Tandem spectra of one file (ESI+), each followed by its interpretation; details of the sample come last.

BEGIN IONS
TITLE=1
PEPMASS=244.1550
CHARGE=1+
57.0709 5 C4H9+
69.0708 4 C5H9+
71.0865 5 C5H11+
81.0708 9 C6H9+
85.0656 4 C5H9O+
93.0709 5 C7H9+
95.0499 7 C6H7O+
95.0864 16 C7H11+
97.0656 6 C6H9O+
99.0449 4 C5H7O2+
105.0705 8 C8H9+
107.0863 17 C8H11+
109.0656 29 C7H9O+
109.1019 17 C8H13+
111.0449 5 C6H7O2+
113.0604 8 C6H9O2+
119.0862 7 C9H11+
121.1019 17 C9H13+
123.0810 15 C8H11O+
123.1174 4 C9H15+
135.1173 17 C10H15+
137.0965 6 C9H13O+
145.1017 9 C11H13+ (loss of CH9NO4)
149.0966 5 C10H13O+ (loss of C2H9NO3)
163.1123 45 C11H15O+ (loss of CH7NO3)
163.1489 4
167.1073 9 C10H15O2+ (loss of C2H7NO2)
169.0866 100 C9H13O3+ (loss of C3H9NO)
169.1228 4 C10H17O2+ (loss of C2H5NO2)
181.1230 18 C11H17O2+ (loss of CH5NO2)
191.1076 14 C12H15O2+ (loss of 2 H2O + NH3)
191.1437 5
209.1180 15 C12H17O3+ (loss of H2O + NH3)
209.1534 5
225.1690 7
227.1285 65 C12H19O4+ (loss of NH3)
END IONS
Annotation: The ion is C12H22NO4+. Confidence 1.00. Elutes at 15.9 min.

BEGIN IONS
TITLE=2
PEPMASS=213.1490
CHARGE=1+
57.0709 10 C4H9+
67.0552 15 C5H7+
69.0709 14 C5H9+
79.0551 25 C6H7+
81.0708 28 C6H9+
83.0500 9 C5H7O+
83.0864 12 C6H11+
85.0293 8 C4H5O2+
85.0657 9 C5H9O+
91.0551 7 C7H7+
93.0707 42 C7H9+
95.0499 5 C6H7O+
95.0863 21 C7H11+
97.0656 24 C6H9O+
107.0862 28 C8H11+
109.0655 6 C7H9O+
109.1019 7 C8H13+
111.0811 13 C7H11O+
115.0760 13 C6H11O2+ (loss of C6H10O)
119.0861 5 C9H11+ (loss of C3H10O3)
121.1018 17 C9H13+ (loss of C3H8O3)
123.1175 6 C9H15+ (loss of C3H6O3)
125.0604 16 C7H9O2+ (loss of C5H12O)
133.1018 19 C10H13+ (loss of C2H8O3)
135.1174 100 C10H15+ (loss of C2H6O3)
137.0966 10 C9H13O+ (loss of C3H8O2)
139.0759 12 C8H11O2+ (loss of C4H10O)
149.1330 29 C11H17+ (loss of CH2O2 + H2O)
151.1123 14 C10H15O+ (loss of C2H6O2)
153.0916 7 C9H13O2+ (loss of C3H8O)
153.1280 33 C10H17O+ (loss of C2H4O2)
155.1072 11 C9H15O2+ (loss of C3H6O)
159.1175 12 C12H15+ (loss of 3 H2O)
177.1281 19 C12H17O+ (loss of 2 H2O)
177.1642 7
195.1388 14 C12H19O2+ (loss of H2O)
END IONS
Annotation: The ion is C12H21O3+. Confidence 1.00. Elutes at 15.9 min.

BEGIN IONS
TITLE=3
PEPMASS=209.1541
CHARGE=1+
67.0552 26 C5H7+
69.0345 10 C4H5O+
71.0501 9 C4H7O+
79.0551 12 C6H7+
81.0707 23 C6H9+
83.0500 9 C5H7O+
85.0657 9 C5H9O+
91.0550 10 C7H7+
93.0707 37 C7H9+
95.0500 55 C6H7O+
95.0863 21 C7H11+
105.0706 60 C8H9+
107.0863 70 C8H11+
109.0655 100 C7H9O+
109.1019 65 C8H13+
119.0862 24 C9H11+ (loss of C4H10O2)
121.0655 23 C8H9O+ (loss of C5H12O)
121.1018 62 C9H13+ (loss of C4H8O2)
123.0811 20 C8H11O+ (loss of C5H10O)
125.0967 12 C8H13O+ (loss of C5H8O)
131.0861 30 C10H11+ (loss of C3H10O2)
133.1018 24 C10H13+ (loss of C3H8O2)
135.0811 46 C9H11O+ (loss of C4H10O)
135.1174 37 C10H15+ (loss of C3H6O2)
137.0967 25 C9H13O+ (loss of C4H8O)
145.1017 42 C11H13+ (loss of C2H8O2)
149.0605 10
149.0967 34 C10H13O+ (loss of C3H8O)
149.1331 13 C11H17+ (loss of C2H4O2)
153.0918 10 C9H13O2+ (loss of C4H8)
163.1123 72 C11H15O+ (loss of C2H6O)
167.1073 10 C10H15O2+ (loss of C3H6)
173.1331 22 C13H17+ (loss of 2 H2O)
191.1075 31
191.1439 49 C13H19O+ (loss of H2O)
209.1543 25 precursor
END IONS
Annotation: The ion is C13H21O2+. Confidence 1.00. Elutes at 15.9 min.

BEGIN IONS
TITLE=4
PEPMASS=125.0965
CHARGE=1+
54.0349 18
55.0189 11 C3H3O+ (loss of C5H10)
55.0553 38 C4H7+ (loss of C4H6O)
56.9658 6
57.0345 4
67.0552 8 C5H7+ (loss of C3H6O)
69.0345 18 C4H5O+ (loss of C4H8)
69.0709 30 C5H9+ (loss of C3H4O)
79.0551 100 C6H7+ (loss of C2H6O)
81.0708 29 C6H9+ (loss of C2H4O)
83.0500 50 C5H7O+ (loss of C3H6)
83.0863 9 C6H11+ (loss of C2H2O)
84.0452 6
84.9607 6
91.0551 7 C7H7+ (loss of CH6O)
95.0497 7 C6H7O+ (loss of C2H6)
97.0292 14
97.0404 5
97.0656 27 C6H9O+ (loss of C2H4)
97.1020 18 C7H13+ (loss of CO)
105.0705 8
107.0499 8
107.0863 32 C8H11+ (loss of H2O)
125.0967 81 precursor
END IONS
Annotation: The ion is C8H13O+. Confidence 0.99. Elutes at 15.9 min.

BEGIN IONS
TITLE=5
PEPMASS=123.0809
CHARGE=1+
55.0552 2
56.9657 2
57.0709 2
67.0552 22 C5H7+ (loss of C3H4O)
79.0187 5 C5H3O+ (loss of C3H8)
79.0551 39 C6H7+ (loss of C2H4O)
81.0708 58 C6H9+ (loss of C2H2O)
88.0241 2
93.0709 2 C7H9+ (loss of CH2O)
95.0500 18 C6H7O+ (loss of C2H4)
95.0864 20 C7H11+ (loss of CO)
105.0342 5
105.0454 2
105.0709 2
123.0811 100 precursor
END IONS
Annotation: The ion is C8H11O+. Confidence 1.00. Elutes at 15.9 min.

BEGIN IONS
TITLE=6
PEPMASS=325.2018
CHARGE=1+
69.0709 43 C5H9+
81.0707 74 C6H9+
83.0864 35 C6H11+
85.0656 36
93.0708 45 C7H9+
95.0499 71 C6H7O+
95.0863 100 C7H11+
97.0656 34 C6H9O+
97.1019 28 C7H13+
99.0812 22
105.0706 23 C8H9+
107.0862 50 C8H11+
109.0656 38 C7H9O+
109.1018 88 C8H13+
111.0811 34 C7H11O+
113.0603 22
119.0862 33 C9H11+
121.1019 47 C9H13+
123.0811 48 C8H11O+
123.1175 50 C9H15+
125.0967 33 C8H13O+
133.1019 35 C10H13+
135.0810 28 C9H11O+
135.1173 32 C10H15+
137.0968 39 C9H13O+
145.1017 24 C11H13+
147.1176 27 C11H15+
149.0965 22 C10H13O+
149.1329 25 C11H17+
151.0761 22 C9H11O2+
163.1124 30 C11H15O+
179.1069 22 C11H15O2+
261.1857 30
271.1703 39 C18H23O2+ (loss of 3 H2O)
289.1807 90 C18H25O3+ (loss of 2 H2O)
325.2013 27 precursor
END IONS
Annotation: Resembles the [M+H-H2O]+ spectrum of FA 18:2;O3 (m/z 311.2217); the precursor differs by +O -H2. (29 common, 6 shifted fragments) That gives C18H29O5+. The formula is firmer than the structure. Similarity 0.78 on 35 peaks. Elutes at 15.9 min.

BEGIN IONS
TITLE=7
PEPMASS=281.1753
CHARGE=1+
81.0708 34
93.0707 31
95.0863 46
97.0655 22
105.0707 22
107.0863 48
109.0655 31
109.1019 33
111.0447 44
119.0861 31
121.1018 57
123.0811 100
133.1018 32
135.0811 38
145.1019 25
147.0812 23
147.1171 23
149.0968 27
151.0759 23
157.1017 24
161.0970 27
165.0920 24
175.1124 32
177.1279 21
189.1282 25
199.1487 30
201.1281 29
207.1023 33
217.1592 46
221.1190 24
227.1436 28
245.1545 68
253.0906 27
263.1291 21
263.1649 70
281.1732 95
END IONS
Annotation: Unknown. Elutes at 15.9 min.

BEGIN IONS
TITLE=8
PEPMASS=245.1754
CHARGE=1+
57.0346 22 C3H5O+
57.0710 19 C4H9+
67.0551 15 C5H7+
69.0709 18 C5H9+
81.0708 35 C6H9+
83.0864 17 C6H11+
93.0707 22 C7H9+
95.0863 74 C7H11+
97.0658 17 C6H9O+
107.0863 36 C8H11+
109.0656 24 C7H9O+
109.1019 100 C8H13+
111.0812 17 C7H11O+
111.1174 18 C8H15+
115.0397 54 C5H7O3+
121.1017 37 C9H13+
133.1016 17 C10H13+
135.1174 55 C10H15+
137.0968 29
145.1019 21 C11H13+
163.1124 35 C11H15O+ (loss of C2H10O3)
163.1488 55 C12H19+ (loss of CH6O4)
164.1159 19
165.1644 24 C12H21+ (loss of CH4O4)
167.1076 16 C10H15O2+ (loss of C3H10O2)
169.0867 49
170.0900 29
173.1335 23 C13H17+ (loss of H8O4)
181.1234 34 C11H17O2+ (loss of C2H8O2)
181.1593 29 C12H21O+ (loss of CH2O2 + H2O)
185.0967 16
191.1075 20
191.1438 74 C13H19O+ (loss of 3 H2O)
209.1175 16
209.1543 67 C13H21O2+ (loss of 2 H2O)
228.1319 15
END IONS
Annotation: C13H25O4+; most likely C13H24O4 as [M+H]+. No structure assigned. Confidence 0.94. Elutes at 15.9 min.

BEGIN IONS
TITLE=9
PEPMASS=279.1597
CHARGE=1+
57.0710 12 C4H9+
67.0552 7 C5H7+
69.0709 4 C5H9+
81.0708 11 C6H9+
93.0707 6 C7H9+
95.0863 16 C7H11+
107.0862 4 C8H11+
109.0656 3
109.1019 9 C8H13+
119.0862 4
121.1019 5 C9H13+
123.0810 3
123.1175 5 C9H15+
133.1017 4
135.1176 4
139.0757 4
143.0862 7 C11H11+
149.0239 91 C8H5O3+
171.1177 6 C13H15+
173.1334 4
178.0869 4
215.1073 100 C14H15O2+ (loss of C2H8O2)
216.1102 3
219.1004 4
221.1170 4
227.0231 4
261.1497 3
279.1579 14 precursor
END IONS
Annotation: The ion is C16H23O4+. Confidence 1.00. Elutes at 16.0 min.

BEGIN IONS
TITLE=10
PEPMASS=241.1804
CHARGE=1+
69.0708 9 C5H9+
71.0865 21 C5H11+
79.0551 7 C6H7+
81.0708 14 C6H9+
83.0864 7 C6H11+
85.0657 8 C5H9O+
93.0706 15 C7H9+
95.0863 20 C7H11+
99.0812 31 C6H11O+
107.0862 17 C8H11+
109.0656 8 C7H9O+
109.1018 13 C8H13+
111.0811 33 C7H11O+
113.0603 100 C6H9O2+
119.0860 9 C9H11+
121.1018 28 C9H13+
123.0810 13 C8H11O+
135.0809 8
135.1175 9 C10H15+
137.0967 9 C9H13O+
139.1123 8 C9H15O+
149.0968 8
149.1329 9 C11H17+ (loss of C3H8O3)
159.1174 10 C12H15+ (loss of C2H10O3)
163.1123 9 C11H15O+ (loss of C3H10O2)
163.1488 7 C12H19+ (loss of C2H6O3)
177.1282 22 C12H17O+ (loss of C2H8O2)
177.1644 9 C13H21+ (loss of CH2O2 + H2O)
187.1488 10 C14H19+ (loss of 3 H2O)
195.1387 14 C12H19O2+ (loss of C2H6O)
205.1235 14
205.1595 17 C14H21O+ (loss of 2 H2O)
223.1337 16
223.1696 12 C14H23O2+ (loss of H2O)
224.1653 7
225.0437 7
END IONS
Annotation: The ion is C14H25O3+. Confidence 1.00. Elutes at 16.0 min.

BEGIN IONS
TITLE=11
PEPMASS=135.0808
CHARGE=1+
53.0397 3
55.0553 4 C4H7+ (loss of C5H4O)
59.0502 10 C3H7O+ (loss of C6H4)
67.0553 12 C5H7+ (loss of C4H4O)
69.0707 4 C5H9+ (loss of C4H2O)
73.0293 5
73.0657 56
77.0394 6 C6H5+ (loss of C3H6O)
79.0551 54 C6H7+ (loss of C3H4O)
81.0707 10 C6H9+ (loss of C3H2O)
89.0606 12
91.0550 12 C7H7+ (loss of C2H4O)
93.0707 62 C7H9+ (loss of C2H2O)
95.0499 35 C6H7O+ (loss of C3H4)
105.0455 13
105.0707 7 C8H9+ (loss of CH2O)
107.0499 100 C7H7O+ (loss of C2H4)
107.0863 67 C8H11+ (loss of CO)
117.0705 4 C9H9+ (loss of H2O)
118.0659 4
135.0811 48 precursor
END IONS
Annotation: The ion is C9H11O+. Confidence 1.00. Elutes at 16.0 min.

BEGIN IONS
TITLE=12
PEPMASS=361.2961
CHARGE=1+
67.0553 17 C5H7+
69.0709 44 C5H9+
81.0708 71 C6H9+
83.0864 33 C6H11+
85.0656 18 C5H9O+
93.0707 15 C7H9+
95.0863 100 C7H11+
97.0656 16 C6H9O+
97.1020 31 C7H13+
99.0812 23 C6H11O+
105.0706 13 C8H9+
107.0862 24 C8H11+
109.1019 82 C8H13+
111.1176 27 C8H15+
113.0967 17 C7H13O+
119.0861 16 C9H11+
121.1018 22 C9H13+
123.1175 50 C9H15+
125.0968 13 C8H13O+
127.1124 13 C8H15O+
133.1019 14 C10H13+
135.1173 21 C10H15+
137.1330 28 C10H17+
139.1124 20 C9H15O+
147.1173 14 C11H15+
149.1331 20 C11H17+
151.1487 19 C11H19+
157.1228 13 C9H17O2+
161.1331 18 C12H17+
163.1486 13 C12H19+
175.1489 13 C13H19+
179.1441 16 C12H19O+
189.1650 16 C14H21+
207.1755 16
289.2533 22 C20H33O+ (loss of H8O4)
307.2644 30 C20H35O2+ (loss of 3 H2O)
END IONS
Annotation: C20H41O5+; most likely C20H40O5 as [M+H]+. No structure assigned. Confidence 0.99. Elutes at 16.0 min.
Structure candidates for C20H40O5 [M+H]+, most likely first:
- 12,19,20-trihydroxyicosanoic acid, O=C(O)CCCCCCCCCCC(O)CCCCCCC(O)CO, p=6%
- O=C(O)CCCCCCCCCC(O)C(O)CCCCCCCCO (in silico), p=5%
- none of these, p=89%

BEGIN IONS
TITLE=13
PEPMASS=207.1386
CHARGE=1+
69.0345 13 C4H5O+
81.0708 9 C6H9+
91.0548 8 C7H7+
93.0707 7 C7H9+
95.0863 15 C7H11+
99.0449 9 C5H7O2+
105.0707 14 C8H9+
107.0500 9 C7H7O+
107.0862 15 C8H11+
109.1016 9 C8H13+ (loss of C5H6O2)
119.0496 8 C8H7O+ (loss of C5H12O)
119.0862 16 C9H11+ (loss of C4H8O2)
121.1016 10 C9H13+ (loss of C4H6O2)
123.0810 32 C8H11O+ (loss of C5H8O)
123.1175 21 C9H15+ (loss of C4H4O2)
133.0653 11 C9H9O+ (loss of C4H10O)
133.1018 20 C10H13+ (loss of C3H6O2)
137.0966 8 C9H13O+ (loss of C4H6O)
143.0864 7 C11H11+ (loss of C2H8O2)
147.0446 8
147.0810 15 C10H11O+ (loss of C3H8O)
147.1175 19 C11H15+ (loss of C2H4O2)
149.0968 13 C10H13O+ (loss of C3H6O)
151.0759 21 C9H11O2+ (loss of C4H8)
161.0968 29 C11H13O+ (loss of C2H6O)
161.1330 16 C12H17+ (loss of CH2O2)
162.0551 7
163.1124 23 C11H15O+ (loss of C2H4O)
165.0919 10 C10H13O2+ (loss of C3H6)
165.1279 8 C11H17O+ (loss of C2H2O)
171.1176 10 C13H15+ (loss of 2 H2O)
175.0397 10
189.0922 14
189.1281 100 C13H17O+ (loss of H2O)
189.1643 21
207.1386 92 precursor
END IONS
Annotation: The ion is C13H19O2+. Confidence 1.00. Elutes at 16.0 min.

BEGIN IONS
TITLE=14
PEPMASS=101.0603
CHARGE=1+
55.0553 80 C4H7+ (loss of CH2O2)
59.0502 24 C3H7O+ (loss of C2H2O)
83.0500 100 C5H7O+ (loss of H2O)
101.0605 26 precursor
END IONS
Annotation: C5H9O2+; most likely C5H8O2 as [M+H]+. No structure assigned. Class: Lactones. Confidence 0.95. Elutes at 16.0 min.
Structure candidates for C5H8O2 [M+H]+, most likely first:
- 5-valerolactone, O=C1CCCCO1, p=47%
- pent-2-enoic acid, CCC=CC(=O)O, p=9%
- 4-ethyloxetan-2-one, CCC1CC(=O)O1, p=5%
- none of these, p=39%

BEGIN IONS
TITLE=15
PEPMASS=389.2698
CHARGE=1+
81.0708 19 C6H9+
85.0656 12 C5H9O+
93.0707 12 C7H9+
95.0863 28 C7H11+
105.0706 11 C8H9+
107.0863 20 C8H11+
109.0655 24 C7H9O+
109.1020 16 C8H13+
119.0862 15 C9H11+
121.1018 17 C9H13+
123.0811 10 C8H11O+
133.1017 14 C10H13+
135.1174 13 C10H15+
145.1017 15 C11H13+
147.1174 13 C11H15+
157.1017 17 C12H13+
159.1174 23 C12H15+
161.1331 12 C12H17+
171.1174 10 C13H15+
173.1331 11 C13H17+
175.1123 10 C12H15O+
185.1332 11 C14H17+
197.1331 13 C15H17+
199.1492 12 C15H19+
211.1491 23 C16H19+
213.1646 11 C16H21+
225.1644 13 C17H21+
227.1441 11 C16H19O+
229.1598 15 C16H21O+
245.1544 10 C16H21O2+
247.1703 14 C16H23O2+
313.2174 10 C21H29O2+ (loss of C3H8O2)
317.2304 14
335.2390 44 C24H31O+ (loss of 3 H2O)
353.2487 100 C24H33O2+ (loss of 2 H2O)
371.2596 53 C24H35O3+ (loss of H2O)
END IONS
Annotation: The ion is C24H37O4+. Class: Steroids and steroid derivatives. Confidence 1.00. Elutes at 16.0 min.
Structure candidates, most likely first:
- CC(CCC(=O)O)C1CCC2C3C(=O)C(O)C4CC(O)CCC4(C)C3CCC12C as [M+H-H2O]+, p=30%
- 9(11),(5beta)-Cholenic acid-3alpha-ol-12-one, CC(CCC(=O)O)C1CCC2C3CCC4CC(O)CCC4(C)C3=CC(=O)C12C as [M+H]+, p=7%
- 3beta-Hydroxy-11-oxo-5beta-chol-8-en-24-oic Acid, CC(CCC(=O)O)C1CCC2C3=C(C(=O)CC21C)C1(C)CCC(O)CC1CC3 as [M+H]+, p=5%
- 3,6-Diketocholanic acid, CC(CCC(=O)O)C1CCC2C3CC(=O)C4CC(=O)CCC4(C)C3CCC12C as [M+H]+, p=4%
- none of these, p=54%

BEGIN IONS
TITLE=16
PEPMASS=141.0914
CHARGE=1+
55.0553 8 C4H7+ (loss of C4H6O2)
57.0346 13 C3H5O+ (loss of C5H8O)
57.0710 13 C4H9+ (loss of C4H4O2)
67.0553 29 C5H7+ (loss of C3H6O2)
69.0708 5 C5H9+ (loss of C3H4O2)
71.0502 15 C4H7O+ (loss of C4H6O)
71.0865 7 C5H11+ (loss of C3H2O2)
72.0453 3
79.0552 8 C6H7+ (loss of C2H6O2)
81.0346 6 C5H5O+ (loss of C3H8O)
81.0708 61 C6H9+ (loss of C2H4O2)
83.0500 7 C5H7O+ (loss of C3H6O)
83.0865 8 C6H11+ (loss of C2H2O2)
85.0293 10 C4H5O2+ (loss of C4H8)
85.0656 7 C5H9O+ (loss of C3H4O)
93.0705 6 C7H9+ (loss of CH4O2)
95.0500 17 C6H7O+ (loss of C2H6O)
95.0863 100 C7H11+ (loss of CH2O2)
97.0657 11 C6H9O+ (loss of C2H4O)
99.0449 7 C5H7O2+ (loss of C3H6)
99.0561 4
99.0813 25 C6H11O+ (loss of C2H2O)
113.0605 4 C6H9O2+ (loss of C2H4)
113.0968 4
113.9643 5
123.0449 4
123.0811 31 C8H11O+ (loss of H2O)
123.1175 15
141.0917 33 precursor
END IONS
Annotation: C8H13O2+; most likely C8H12O2 as [M+H]+. No structure assigned. Confidence 0.82. Elutes at 16.0 min.

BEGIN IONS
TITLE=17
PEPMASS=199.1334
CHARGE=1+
69.0709 24 C5H9+
71.0502 4
81.0708 5 C6H9+
83.0864 5 C6H11+
85.0292 5 C4H5O2+
93.0708 7 C7H9+
95.0500 6 C6H7O+
95.0864 7 C7H11+
97.0656 5 C6H9O+
107.0863 8 C8H11+ (loss of C3H8O3)
109.1019 4
111.0813 7 C7H11O+ (loss of C4H8O2)
111.1176 11 C8H15+ (loss of C3H4O3)
121.1018 7 C9H13+ (loss of C2H6O3)
123.0449 4
123.0811 100 C8H11O+ (loss of C3H8O2)
135.1174 10 C10H15+ (loss of CH2O2 + H2O)
140.0473 28
153.1281 7 C10H17O+ (loss of CH2O2)
155.0709 7 C8H11O3+ (loss of C3H8)
163.1122 3
181.1233 7 C11H17O2+ (loss of H2O)
END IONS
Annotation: C11H19O3+; most likely C11H18O3 as [M+H]+. No structure assigned. Confidence 0.88. Elutes at 16.0 min.

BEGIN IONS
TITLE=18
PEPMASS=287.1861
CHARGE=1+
57.0345 25 C3H5O+
67.0552 62 C5H7+
69.0708 24 C5H9+
79.0551 18 C6H7+
81.0707 100 C6H9+
83.0864 18 C6H11+
85.0656 12 C5H9O+
91.0550 16 C7H7+
93.0707 67 C7H9+
95.0863 68 C7H11+
97.0656 28 C6H9O+
99.0812 19 C6H11O+
103.0397 30 C4H7O3+
105.0705 13 C8H9+
107.0863 32 C8H11+
109.1018 18 C8H13+
111.0812 22 C7H11O+
111.1175 23 C8H15+
113.0604 12 C6H9O2+
117.0705 18 C9H9+
119.0861 14 C9H11+
121.1018 31 C9H13+
123.0810 19 C8H11O+
131.0861 18 C10H11+
133.1017 35 C10H13+
135.1174 63 C10H15+
147.1172 11 C11H15+
149.1330 90 C11H17+
153.0916 12 C9H13O2+
159.1174 89 C12H15+
161.1331 19 C12H17+
177.1281 47 C12H17O+
179.1437 11 C12H19O+
195.1388 46 C12H19O2+ (loss of C3H8O3)
198.0923 12
241.1963 14
END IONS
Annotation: The ion is C15H27O5+. Confidence 0.97. Elutes at 16.0 min.

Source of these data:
Source given for the study: C57BL/6
Instrument: Q-Exactive
Study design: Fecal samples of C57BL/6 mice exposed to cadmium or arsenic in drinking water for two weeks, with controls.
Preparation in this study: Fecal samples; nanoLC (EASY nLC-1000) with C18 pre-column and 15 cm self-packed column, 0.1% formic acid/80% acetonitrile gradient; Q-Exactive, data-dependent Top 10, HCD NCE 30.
Method: nanoLC Q-Exactive positive DDA
Project: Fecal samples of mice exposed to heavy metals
